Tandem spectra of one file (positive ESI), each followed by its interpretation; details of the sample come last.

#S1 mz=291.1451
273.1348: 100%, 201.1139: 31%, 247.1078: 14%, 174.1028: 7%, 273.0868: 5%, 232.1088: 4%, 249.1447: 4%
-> Unknown. tR 1.6 min.

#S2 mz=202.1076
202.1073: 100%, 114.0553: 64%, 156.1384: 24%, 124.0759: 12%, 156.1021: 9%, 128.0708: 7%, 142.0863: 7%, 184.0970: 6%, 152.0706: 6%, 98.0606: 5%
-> Ion formula C9H16NO4+; adduct and structure open. (p = 1.00). tR 1.2 min.
Peaks: 202.1073 = C9H16NO4+ precursor | 184.0970 = C9H14NO3+ (H2O lost) | 156.1021 = C8H14NO2+ (CH2O2 lost) | 152.0706 = C8H10NO2+ (CH6O2 lost) | 142.0863 = C7H12NO2+ (C2H4O2 lost) | 128.0708 = C6H10NO2+ (C3H6O2 lost) | 124.0759 = C7H10NO+ (C2H6O3 lost) | 114.0553 = C5H8NO2+ (C4H8O2 lost) | 98.0606 = C5H8NO+

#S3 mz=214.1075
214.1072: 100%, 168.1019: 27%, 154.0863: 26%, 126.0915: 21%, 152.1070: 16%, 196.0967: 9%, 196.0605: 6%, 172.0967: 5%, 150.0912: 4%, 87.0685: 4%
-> Likely formula C10H15NO4 ([M+H]+, ion C10H16NO4+). (p = 0.87). tR 1.6 min.
Peaks: 214.1072 = C10H16NO4+ precursor | 196.0967 = C10H14NO3+ (H2O lost) | 172.0967 = C8H14NO3+ (C2H2O lost) | 168.1019 = C9H14NO2+ (CH2O2 lost) | 154.0863 = C8H12NO2+ (C2H4O2 lost) | 152.1070 = C9H14NO+ (CH2O3 lost) | 150.0912 = C9H12NO+ (CH2O2 + H2O lost) | 126.0915 = C7H12NO+ (C3H4O3 lost)

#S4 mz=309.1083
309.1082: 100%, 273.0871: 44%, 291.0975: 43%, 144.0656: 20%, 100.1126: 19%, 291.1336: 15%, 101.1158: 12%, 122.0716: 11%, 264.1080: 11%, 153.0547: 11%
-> Likely formula C14H16N2O6 ([M+H]+, ion C14H17N2O6+). (p = 0.82). tR 1.3 min.
Chance of each structure for C14H16N2O6 [M+H]+: Indicaxanthin, O=C([O-])C1=CC(=CC=[N+]2CCCC2C(=O)O)CC(C(=O)O)N1, p=0.11 | none of these, p=0.89
Peaks: 309.1082 = C14H17N2O6+ precursor | 291.0975 = C14H15N2O5+ (H2O lost) | 273.0871 = C14H13N2O4+ (2 H2O lost) | 153.0547 = C8H9O3+ | 144.0656 = C6H10NO3+

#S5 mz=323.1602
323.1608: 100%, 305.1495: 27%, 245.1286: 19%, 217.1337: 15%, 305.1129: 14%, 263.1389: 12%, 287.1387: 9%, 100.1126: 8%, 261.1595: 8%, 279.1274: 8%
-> Tentative composition C16H23N2O5+. (p = 0.84). tR 1.4 min.
Peaks: 323.1608 = C16H23N2O5+ precursor | 305.1495 = C16H21N2O4+ (H2O lost) | 287.1387 = C16H19N2O3+ (2 H2O lost) | 263.1389 = C14H19N2O3+ (C2H4O2 lost) | 261.1595 = C15H21N2O2+ (CH2O3 lost) | 245.1286 = C14H17N2O2+ (C2H6O3 lost) | 217.1337 = C13H17N2O+ | 100.1126 = C6H14N+

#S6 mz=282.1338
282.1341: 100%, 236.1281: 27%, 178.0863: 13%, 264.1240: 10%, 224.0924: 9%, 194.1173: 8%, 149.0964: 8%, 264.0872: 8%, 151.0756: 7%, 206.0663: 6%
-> Likely formula C14H19NO5 ([M+H]+, ion C14H20NO5+). (p = 0.89). tR 1.5 min.
Chance of each structure for C14H19NO5 [M+H]+: CC(=O)C=CC=C(C)C1CNC(C(=O)O)C1CC(=O)O (in silico), p=0.22 | none of these, p=0.78
Peaks: 282.1341 = C14H20NO5+ precursor | 264.1240 = C14H18NO4+ (H2O lost) | 236.1281 = C13H18NO3+ (CH2O2 lost) | 224.0924 = C11H14NO4+ (C3H6O lost) | 194.1173 = C11H16NO2+ (C3H4O3 lost) | 178.0863 = C10H12NO2+ | 151.0756 = C9H11O2+

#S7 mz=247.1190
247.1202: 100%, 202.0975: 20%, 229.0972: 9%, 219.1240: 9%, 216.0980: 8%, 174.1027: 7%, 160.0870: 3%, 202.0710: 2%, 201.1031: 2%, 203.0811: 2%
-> Ion formula C12H15N4O2+; adduct and structure open. This ion alone may not settle the call. (p = 0.93). tR 1.5 min.
Peaks: 247.1202 = C12H15N4O2+ precursor | 219.1240 = C11H15N4O+ (CO lost) | 203.0811 = C11H11N2O2+ (CH4N2 lost) | 202.0975 = C11H12N3O+ (CH3NO lost) | 174.1027 = C10H12N3+ (C2H3NO2 lost) | 160.0870 = C9H10N3+ (C3H5NO2 lost)

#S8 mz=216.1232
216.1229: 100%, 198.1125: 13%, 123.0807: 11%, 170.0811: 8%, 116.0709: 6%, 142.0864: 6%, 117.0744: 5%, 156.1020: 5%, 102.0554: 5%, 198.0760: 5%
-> Likely formula C10H17NO4 ([M+H]+, ion C10H18NO4+). Likely class: Carboxylic acids and derivatives. (p = 0.87). tR 1.3 min.
Peaks: 216.1229 = C10H18NO4+ precursor | 198.1125 = C10H16NO3+ (H2O lost) | 170.0811 = C8H12NO3+ (C2H6O lost) | 156.1020 = C8H14NO2+ (C2H4O2 lost) | 142.0864 = C7H12NO2+ (C3H6O2 lost) | 116.0709 = C5H10NO2+ | 102.0554 = C4H8NO2+

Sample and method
Source given for the study: Bacillariophyta
Instrument: Q Exactive
Study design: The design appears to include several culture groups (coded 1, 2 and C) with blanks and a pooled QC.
Preparation in this study: Culture extracts concentrated by PPL solid-phase extraction; analysed on a Q Exactive LC-MS.
Extract: PPL solid-phase extraction
Data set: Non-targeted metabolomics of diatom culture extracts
